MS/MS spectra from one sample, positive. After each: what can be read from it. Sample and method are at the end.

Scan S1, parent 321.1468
138.0551 13 C7H8NO2+
138.0877 11
164.0690 10
190.0837 58
202.1252 20
216.1014 56 C13H14NO2+
217.0974 11 C12H13N2O2+
229.1328 28 C14H17N2O+ (loss of C2H4O4)
230.1152 38
231.1226 10
257.1308 12
258.1126 100 C15H16NO3+ (loss of CH5NO2)
259.1126 15
275.1396 10 C15H19N2O3+ (loss of CH2O2)
Composition C16H21N2O5+; not identified further. (p = 0.91). Retention time: 176 s.

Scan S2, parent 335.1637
173.0714 4 C10H9N2O+
212.1067 5 C14H14NO+
213.0998 5
214.1196 7
215.1206 6
228.0887 8
229.1336 37 C14H17N2O+
241.0966 9 C14H13N2O2+ (loss of C3H10O3)
242.1015 6 C11H16NO5+ (loss of C6H7N)
243.1085 5
257.1271 100 C15H17N2O2+ (loss of C2H6O3)
258.1320 17
285.1227 9 C16H17N2O3+ (loss of CH6O2)
303.1366 7
C17H23N2O5+; most likely C17H22N2O5 as [M+H]+. No structure assigned. (p = 0.93). Retention time: 179 s.

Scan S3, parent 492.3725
128.0709 20 C6H10NO2+
156.1012 2
299.2378 3
474.3577 100 C29H48NO4+ (loss of H2O)
475.3600 30
476.3624 6
C29H50NO5+; most likely C29H49NO5 as [M+H]+. No structure assigned. Class: Steroids and steroid derivatives. (p = 0.91). Retention time: 181 s.

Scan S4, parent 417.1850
107.0491 58 C7H7O+
108.0522 4
130.0650 24 C9H8N+
144.0804 4 C10H10N+
146.0594 16 C9H8NO+
188.0701 100 C11H10NO2+
189.0737 12
200.0705 3
234.0908 18 C16H12NO+
235.0938 4
236.1060 3
248.1057 4 C17H14NO+
294.1120 35 C18H16NO3+
295.1149 7
C25H25N2O4+; most likely C25H24N2O4 as [M+H]+. No structure assigned. (p = 0.99). Retention time: 170 s.

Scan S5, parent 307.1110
142.0642 4
146.0601 2
170.0600 2
188.0703 3
233.1081 3
261.1020 100 C17H13N2O+ (loss of CH2O2)
262.1039 19
C18H15N2O3+; most likely C18H14N2O3 as [M+H]+. No structure assigned. (p = 0.92). Retention time: 123 s.

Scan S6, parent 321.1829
108.0807 84 C7H10N+
109.0845 7
126.0911 26 C7H12NO+
134.0954 5 C9H12N+
136.0750 77 C8H10NO+
137.0780 9
150.0913 100 C9H12NO+
151.0973 10
168.1021 53 C9H14NO2+
178.0862 32 C10H12NO2+
179.0845 5 C14H11+
196.0955 28 C10H14NO3+
233.1634 18 C14H21N2O+ (loss of C3H4O3)
261.1546 8
C17H25N2O4+; most likely C17H24N2O4 as [M+H]+. No structure assigned. (p = 0.89). Retention time: 186 s.

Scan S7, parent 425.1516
158.0569 17
181.0044 16 C9H6ClO2+
186.0549 70 C11H8NO2+
208.0595 100 C10H10NO4+
209.0630 21
218.0833 27 C15H10N2+•
222.0313 84 C11H9ClNO2+
224.0292 23
236.0468 45 C12H11ClNO2+
254.0582 45 C12H13ClNO3+
254.1011 23
310.0826 33 C15H17ClNO4+
350.0796 24 C17H17ClNO5+ (loss of C3H9NO)
393.1214 15 C19H22ClN2O5+ (loss of CH4O)
Level 3: related to the [M+H]+ ion of a known compound, CCOC(O)=C1C(COCCN)=NC(C)=C(C(=O)OC)C1c1ccccc1Cl, with +O (+15.9949 Da). Ion C20H26ClN2O6+, neutral C20H25ClN2O6. Likely change: an extra oxygen (hydroxylated or oxidized form). Treat the relationship as a lead only. Retention time: 187 s.

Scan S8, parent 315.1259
105.0703 20 C8H9+
107.0495 34 C7H7O+
123.0440 43 C7H7O2+
133.0646 100 C9H9O+
134.0695 6
145.0649 52 C10H9O+
147.0465 6
149.0599 22 C9H9O2+
161.0582 10
165.0537 9 C9H9O3+
177.0522 7
233.0964 11 C17H13O+ (loss of CH6O4)
236.0869 7
261.0902 7 C18H13O2+ (loss of 3 H2O)
C18H19O5+; most likely C18H18O5 as [M+H]+. No structure assigned. Class: Furanoid lignans. (p = 0.92). Retention time: 182 s.
Possible structures for C18H18O5 [M+H]+ (probability): 5-Hydroxyenterolactone, O=C1OCC(Cc2cccc(O)c2)C1Cc1cc(O)cc(O)c1, p=0.21; 4'-Hydroxyenterolactone, O=C1OCC(Cc2ccc(O)c(O)c2)C1Cc1cccc(O)c1, p=0.10; 4-Hydroxyenterolactone, O=C1OCC(Cc2cccc(O)c2)C1Cc1ccc(O)c(O)c1, p=0.08; 2-Hydroxyenterolactone, O=C1OCC(Cc2cccc(O)c2)C1Cc1cccc(O)c1O, p=0.04; 6-Hydroxyenterolactone, O=C1OCC(Cc2cccc(O)c2)C1Cc1cc(O)ccc1O, p=0.04; other, p=0.53

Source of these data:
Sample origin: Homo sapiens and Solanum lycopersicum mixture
MS platform: maXis
Preparation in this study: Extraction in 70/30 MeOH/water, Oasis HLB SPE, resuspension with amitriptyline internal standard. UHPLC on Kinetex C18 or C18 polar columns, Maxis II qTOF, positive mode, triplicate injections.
Extract: 70/30 methanol/water, SPE Oasis HLB
Material: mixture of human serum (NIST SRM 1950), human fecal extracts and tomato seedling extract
Serum percent: 0
Title: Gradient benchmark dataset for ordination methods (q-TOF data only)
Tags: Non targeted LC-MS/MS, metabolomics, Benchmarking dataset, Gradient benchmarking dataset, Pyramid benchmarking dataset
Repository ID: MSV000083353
